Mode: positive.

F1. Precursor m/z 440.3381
strong (>30%): 85.0286 [C4H5O2+] 440.3424 [C25H46NO5+ (precursor)]
medium (5-30%): 86.0336 93.0698 [C7H9+] 105.0685 107.0860 [C8H11+] 115.0766 [C6H11O2+] 144.1021 [C7H14NO2+] 149.1018 162.1183 207.1451 230.2834 237.2165 257.2361 293.2055 356.1912 369.1983 438.3194
Assignment: CAR 18:2;O, C25H45NO5, [M+H]+; acylcarnitine by its class-specific fragments. Elutes at 4.6 min.

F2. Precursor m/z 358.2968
strong (>30%): 85.0285 [C4H5O2+] 358.2975 [C20H40NO4+ (precursor)]
medium (5-30%): 299.2238 [C17H31O4+]
weak (<5%): 86.0320 144.1025 [C7H14NO2+] 163.0775 197.1915 [C13H25O+] 300.2249
Assignment: Level 3: CAR 13:0 | C20H39NO4 | [M+H]+. Elutes at 4.3 min.

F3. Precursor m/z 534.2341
strong (>30%): 149.0605 [C9H9O2+]
medium (5-30%): 105.0339 [C7H5O+] 150.0647 193.0871 [C11H13O3+] 351.1452 [C18H23O7+]
weak (<5%): 113.0589 307.1154
Assignment: Likely formula C27H32O10 ([M+NH4]+, ion C27H36NO10+). Estimated probability 0.93. Elutes at 5.1 min.
Possible structures for C27H32O10 [M+NH4]+ (probability): O=C(CCCC(=O)OCCOCCOC(=O)c1ccccc1)OCCOCCOC(=O)c1ccccc1 (in silico) (0.17) | CC(CC(=O)OCCOCCOC(=O)c1ccccc1)C(=O)OCCOCCOC(=O)c1ccccc1 (in silico) (0.03) | none of these (0.80)

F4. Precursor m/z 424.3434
strong (>30%): 85.0284 [C4H5O2+] 424.3431 [C25H46NO4+ (precursor)]
weak (<5%): 81.0688 83.0877 85.0617 88.0243 94.0288 105.0366 115.0550 144.1059 175.1475 207.1812 263.2390 267.1216 335.1879 365.2640 391.2493 392.2776
Assignment: Composition C25H46NO4+; not identified further. Class: Fatty Acyls. Estimated probability 0.99. Elutes at 5.2 min.

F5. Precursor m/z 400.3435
strong (>30%): 85.0285 [C4H5O2+] 163.0761 [C10H11O2+] 400.3445 [C23H46NO4+ (precursor)]
medium (5-30%): 105.0339 [C7H5O+] 341.2740
weak (<5%): 81.0710 86.0315 144.1030 163.0385 239.2409 271.1562 342.2745
Assignment: Composition C23H46NO4+; not identified further. Class: Fatty Acyls. Estimated probability 1.00. Elutes at 5.4 min.

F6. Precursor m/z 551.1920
strong (>30%): 149.0611 [C9H9O2+]
medium (5-30%): 105.0342 [C7H5O+] 150.0650 193.0878 [C11H13O3+]
weak (<5%): 194.0905
Assignment: Composition C30H31O10+; not identified further. Estimated probability 0.99. Elutes at 5.4 min.

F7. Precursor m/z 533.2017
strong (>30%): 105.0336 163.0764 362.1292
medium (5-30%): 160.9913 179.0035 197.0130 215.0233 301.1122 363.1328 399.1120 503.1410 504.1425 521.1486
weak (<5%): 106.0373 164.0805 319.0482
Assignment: No confident match or formula. Elutes at 5.5 min.

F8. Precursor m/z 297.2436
strong (>30%): 81.0690 83.0850 95.0855 [C7H11+] 109.1023 [C8H13+] 169.1582 183.1391 [C11H19O2+] 251.2374 [C17H31O+] 279.2346 [C18H31O2+] 297.2443 [C18H33O3+ (precursor)]
medium (5-30%): 79.0552 [C6H7+] 85.0643 [C5H9O+] 91.0549 [C7H7+] 139.1140 140.1184 243.2192 252.2420 261.2297 280.2402
Assignment: Composition C18H33O3+; not identified further. Estimated probability 1.00. Elutes at 5.8 min.

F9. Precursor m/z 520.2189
strong (>30%): 149.0609 [C9H9O2+]
medium (5-30%): 105.0337 [C7H5O+] 150.0654 184.0738 193.0878 [C11H13O3+] 293.1055 [C15H17O6+] 337.1259
weak (<5%): 99.0437
Assignment: Likely formula C26H30O10 ([M+NH4]+, ion C26H34NO10+). Class: Benzene and substituted derivatives. Estimated probability 0.97. Elutes at 4.9 min.
Possible structures for C26H30O10 [M+NH4]+ (probability): O=C(CCC(=O)OCCOCCOC(=O)c1ccccc1)OCCOCCOC(=O)c1ccccc1 (in silico) (0.23) | none of these (0.77)

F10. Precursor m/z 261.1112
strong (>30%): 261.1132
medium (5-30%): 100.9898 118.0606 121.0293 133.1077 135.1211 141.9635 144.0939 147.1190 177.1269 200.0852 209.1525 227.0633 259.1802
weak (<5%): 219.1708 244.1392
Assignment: No annotation. Elutes at 4.6 min.

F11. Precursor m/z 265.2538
strong (>30%): 95.0856 [C7H11+] 247.2440 [C18H31+] 265.2545 [C18H33O+ (precursor)]
medium (5-30%): 79.0545 [C6H7+] 81.0698 [C6H9+] 83.0857 [C6H11+] 93.0699 [C7H9+] 97.1012 [C7H13+] 107.0860 [C8H11+] 109.1016 [C8H13+] 111.1174 [C8H15+] 121.1015 [C9H13+] 123.1171 [C9H15+] 135.1178 [C10H15+] 137.1327 [C10H17+] 149.1340 [C11H17+] 163.1470 248.2469
Assignment: Composition C18H33O+; not identified further. Class: Fatty Acyls. Estimated probability 1.00. Elutes at 5.9 min.

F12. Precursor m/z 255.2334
strong (>30%): 81.0707 [C6H9+] 83.0859 [C6H11+] 85.1010 [C6H13+] 95.0858 [C7H11+] 97.0646 [C6H9O+] 97.1018 [C7H13+] 111.0821 121.1018 [C9H13+] 125.0965 [C8H13O+] 135.1175 [C10H15+] 139.1145 149.1329 153.1285 [C10H17O+] 163.1485 167.1465 219.2129 [C16H27+] 237.2213 [C16H29O+]
medium (5-30%): 129.0936
Assignment: Composition C16H31O2+; not identified further. Class: Fatty Acyls. Estimated probability 1.00. Elutes at 5.1 min.

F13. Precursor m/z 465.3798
strong (>30%): 89.0600 133.0867
medium (5-30%): 85.1016 [C6H13+] 99.1171 [C7H15+] 113.1329 [C8H17+] 127.1477 177.1148 195.1238 [C8H19O5+] 283.1776 [C12H27O7+] 465.3766 [C25H53O7+ (precursor)]
weak (<5%): 86.1050 90.0640 97.1020 111.1162 117.0923 141.1655 [C10H21+] 183.2129 [C13H27+] 239.1503
Assignment: Likely formula C25H52O7 ([M+H]+, ion C25H53O7+). Estimated probability 0.98. Elutes at 6.1 min.
Possible structures for C25H52O7 [M+H]+ (probability): CCCCCCCCCCCCCOCCOCCOCCOCCOCCOCCO (0.30) | CC(C)CCCCCCCCCCOCCOCCOCCOCCOCCOCCO (0.05) | none of these (0.65)

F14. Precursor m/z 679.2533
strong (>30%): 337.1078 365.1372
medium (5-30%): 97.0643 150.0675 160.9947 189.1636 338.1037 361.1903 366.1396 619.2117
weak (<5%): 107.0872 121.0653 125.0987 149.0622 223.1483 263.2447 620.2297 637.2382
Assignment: Not annotated. Elutes at 4.8 min.

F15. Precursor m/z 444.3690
strong (>30%): 85.0280 [C4H5O2+] 444.3698 [C25H50NO5+ (precursor)]
medium (5-30%): 105.0685 133.1040 144.1029 [C7H14NO2+]
weak (<5%): 95.0842 96.0879 119.0865 [C9H11+] 121.0999 122.0271 131.0840 137.0952 215.1120 233.0755 367.2866 [C22H39O4+] 371.2206 442.2282 442.3395
Assignment: Level 3: CAR 18:0;O | C25H49NO5 | [M+H]+. Elutes at 4.5 min.

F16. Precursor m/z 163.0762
strong (>30%): 105.0349 [C7H5O+] 163.0767 [C10H11O2+ (precursor)]
medium (5-30%): 75.0232 81.9939 85.9615 105.0674 106.0372 121.0336 139.0284 139.9986 160.0553
Assignment: Likely formula C10H10O2 ([M+H]+, ion C10H11O2+). Estimated probability 0.96. Elutes at 4.3 min.
Possible structures for C10H10O2 [M+H]+ (probability): Benzoylacetone, CC(=O)CC(=O)c1ccccc1 (0.26) | 1-(7-methoxycyclohepta-1,3,4,6-tetraen-1-yl)ethanone, COC1=CC=C=CC=C1C(C)=O (0.11) | 1-hexa-1,3,5-triynoxybutan-2-ol, C#CC#CC#COCC(O)CC (0.09) | Allyl benzoate, C=CCOC(=O)c1ccccc1 (0.05) | none of these (0.49)

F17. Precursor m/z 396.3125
strong (>30%): 85.0284 [C4H5O2+] 396.3130 [C23H42NO4+ (precursor)]
medium (5-30%): 86.0313
weak (<5%): 81.0697 [C6H9+] 91.0512 93.0714 95.0881 103.0481 105.0308 121.1004 133.1009 136.1253 137.0992 137.1337 141.0947 217.1985 247.0954 302.9286
Assignment: Composition C23H42NO4+; not identified further. Class: Fatty Acyls. Estimated probability 0.95. Elutes at 4.6 min.

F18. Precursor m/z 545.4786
strong (>30%): 219.2132 [C16H27+] 237.2231 [C16H29O+] 255.2334 [C16H31O2+]
medium (5-30%): 81.0701 [C6H9+] 83.0853 [C6H11+] 95.0853 [C7H11+] 97.1000 121.1011 [C9H13+] 123.1170 [C9H15+] 125.0964 [C8H13O+] 129.0907 135.1180 [C10H15+] 143.1089 153.1292 [C10H17O+] 157.1212 167.1434 [C11H19O+] 238.2271 256.2382
Assignment: Composition C32H65O6+; not identified further. Class: Fatty Acyls. Estimated probability 0.99. Elutes at 5.1 min.

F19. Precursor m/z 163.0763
strong (>30%): 163.0769 [C10H11O2+ (precursor)]
medium (5-30%): 105.0343 [C7H5O+] 119.0505 [C8H7O+]
weak (<5%): 104.0100 117.9771 120.0492 150.9863 157.9754
Assignment: Likely formula C10H10O2 ([M+H]+, ion C10H11O2+). Estimated probability 0.92. Elutes at 5.0 min.
Possible structures for C10H10O2 [M+H]+ (probability): 3,4-dimethoxy-7-methylidenebicyclo[4.1.0]hepta-1,3,5-triene, C=C1c2cc(OC)c(OC)cc21 (0.27) | Benzoylacetone, CC(=O)CC(=O)c1ccccc1 (0.13) | Allyl benzoate, C=CCOC(=O)c1ccccc1 (0.12) | none of these (0.48)

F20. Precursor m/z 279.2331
strong (>30%): 81.0705 [C6H9+] 95.0854 [C7H11+] 279.2353 [C18H31O2+ (precursor)]
medium (5-30%): 79.0544 [C6H7+] 82.0743 83.0854 [C6H11+] 93.0689 107.0845 109.1021 [C8H13+] 123.1153 125.0965 [C8H13O+] 135.1179 [C10H15+] 137.1326 [C10H17+] 149.0880 149.1331 [C11H17+] 151.1446 159.1166 173.1329
Assignment: Composition C18H31O2+; not identified further. Estimated probability 1.00. Elutes at 5.3 min.

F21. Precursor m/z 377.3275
strong (>30%): 85.1013 [C6H13+] 89.0599 133.0868 195.1242 [C8H19O5+]
medium (5-30%): 99.1181 [C7H15+] 107.0717 [C4H11O3+] 113.1345 127.1495 [C9H19+] 151.0973 [C6H15O4+] 177.1132 377.3289
weak (<5%): 83.0843 86.1040 111.1171 134.0914 230.1559 271.2675 373.2321
Assignment: Likely formula C21H44O5 ([M+H]+, ion C21H45O5+). Class: Organooxygen compounds. Estimated probability 0.99. Elutes at 6.1 min.
Possible structures for C21H44O5 [M+H]+ (probability): 2-[2-[2-(2-tridecoxyethoxy)ethoxy]ethoxy]ethanol, CCCCCCCCCCCCCOCCOCCOCCOCCO (0.43) | 2-[2-[2-[2-(11-methyldodecoxy)ethoxy]ethoxy]ethoxy]ethanol, CC(C)CCCCCCCCCCOCCOCCOCCOCCO (0.05) | none of these (0.52)

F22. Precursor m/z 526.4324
strong (>30%): 89.0601 133.0867 177.1137 327.2027 [C14H31O8+] 509.4055 [C27H57O8+]
medium (5-30%): 85.1013 [C6H13+] 99.1170 [C7H15+] 113.1331 [C8H17+] 127.1490 [C9H19+] 183.2112 [C13H27+] 221.1397 239.1504 [C10H23O6+] 271.2649 [C17H35O2+] 283.1789 315.2895 328.2063 510.4081 526.4341 [C27H60NO8+ (precursor)]
Assignment: Likely formula C27H56O8 ([M+NH4]+, ion C27H60NO8+). Estimated probability 0.97. Elutes at 6.1 min.
Possible structures for C27H56O8 [M+NH4]+ (probability): CCCCCCCCCCCCCOCCOCCOCCOCCOCCOCCOCCO (0.23) | CC(C)CCCCCCCCCCOCCOCCOCCOCCOCCOCCOCCO (0.15) | none of these (0.62)

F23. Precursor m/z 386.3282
strong (>30%): 85.0284 [C4H5O2+] 386.3284 [C22H44NO4+ (precursor)]
medium (5-30%): 327.2542 [C19H35O4+]
weak (<5%): 81.0357 84.0766 96.0854 132.0858 134.0143 144.1040 147.0402 153.0557 180.1866 225.2244 226.2194 282.0962 321.3240 325.1371 384.3033
Assignment: [M+H]+ of CAR 15:0, C22H43NO4 (rule-based lipid annotation). Elutes at 5.0 min.

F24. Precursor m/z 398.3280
strong (>30%): 85.0284 [C4H5O2+] 398.3279 [C23H44NO4+ (precursor)]
medium (5-30%): 339.2564 [C20H35O4+]
weak (<5%): 81.0691 83.0831 85.0670 86.0320 95.0854 97.1019 129.0816 144.1019 [C7H14NO2+] 219.2128 [C16H27+] 237.2229 [C16H29O+] 255.1600 340.2617
Assignment: acylcarnitine; CAR 16:1; C23H43NO4; [M+H]+. Elutes at 5.0 min.

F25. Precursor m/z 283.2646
strong (>30%): 81.0701 [C6H9+] 83.0856 [C6H11+] 85.1015 [C6H13+] 95.0858 [C7H11+] 97.0652 [C6H9O+] 97.1015 [C7H13+] 109.1017 [C8H13+] 111.1174 [C8H15+] 121.1021 [C9H13+] 125.0970 [C8H13O+] 135.1176 [C10H15+] 139.1126 [C9H15O+] 149.1337 [C11H17+] 153.1284 [C10H17O+] 163.1491 177.1655 247.2435 [C18H31+] 265.2544 [C18H33O+]
Assignment: Composition C18H35O2+; not identified further. Estimated probability 1.00. Elutes at 5.9 min.

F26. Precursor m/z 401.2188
strong (>30%): 123.0082 141.0193 [C6H5O4+] 159.0305 [C6H7O5+] 169.0158 187.0252 [C7H7O6+]
medium (5-30%): 89.0616 113.0238 [C5H5O3+] 124.0120 125.0220 197.0106 215.0203 [C8H7O7+] 225.0770 [C11H13O5+] 243.0910 271.0793 399.2504 399.2778
weak (<5%): 163.0290 188.0291
Assignment: Likely formula C20H32O8 ([M+H]+, ion C20H33O8+). Estimated probability 0.96. Elutes at 5.7 min.

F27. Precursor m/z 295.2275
strong (>30%): 93.0700 [C7H9+] 99.0823 135.1153 179.1444 [C12H19O+] 197.0108 215.0246 277.2168 [C18H29O2+]
medium (5-30%): 79.0558 91.0550 [C7H7+] 95.0855 [C7H11+] 105.0340 [C7H5O+] 121.1014 [C9H13+] 123.0812 [C8H11O+] 147.1152 151.1151 278.2227 293.2114 293.2583
Assignment: Composition C18H31O3+; not identified further. Estimated probability 1.00. Elutes at 5.4 min.

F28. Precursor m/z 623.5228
strong (>30%): 323.2577 [C18H36NaO3+]
medium (5-30%): 324.2605 620.4436
weak (<5%): 325.2629 621.4483
Assignment: Composition C36H72NaO6+; not identified further. Estimated probability 0.97. Elutes at 5.9 min.

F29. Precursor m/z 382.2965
strong (>30%): 85.0284 [C4H5O2+] 382.2970 [C22H40NO4+ (precursor)]
medium (5-30%): 109.1008 123.1170 [C9H15+] 144.1029 [C7H14NO2+] 255.1618 [C14H23O4+]
weak (<5%): 81.0707 [C6H9+] 83.0856 [C6H11+] 86.0320 95.0858 [C7H11+] 97.1019 [C7H13+] 107.0868 [C8H11+] 111.1172 121.1023 [C9H13+] 203.1804 [C15H23+] 241.1445 [C13H21O4+] 253.1437 323.2236 [C19H31O4+]
Assignment: acylcarnitine; CAR 15:2; C22H39NO4; [M+H]+. Elutes at 4.2 min.

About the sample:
Source: Homo sapiens
Instrument: maXis
Preparation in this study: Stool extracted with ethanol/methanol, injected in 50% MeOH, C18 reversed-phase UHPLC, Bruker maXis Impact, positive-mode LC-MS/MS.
Recent antibiotic use: Never
Material: stool
Extract: ethanol extraction
Clinical group: rotavirus vaccine non-responder
Title: CMI - UVA Fecal Metabolomics 10.11.2018
Accession: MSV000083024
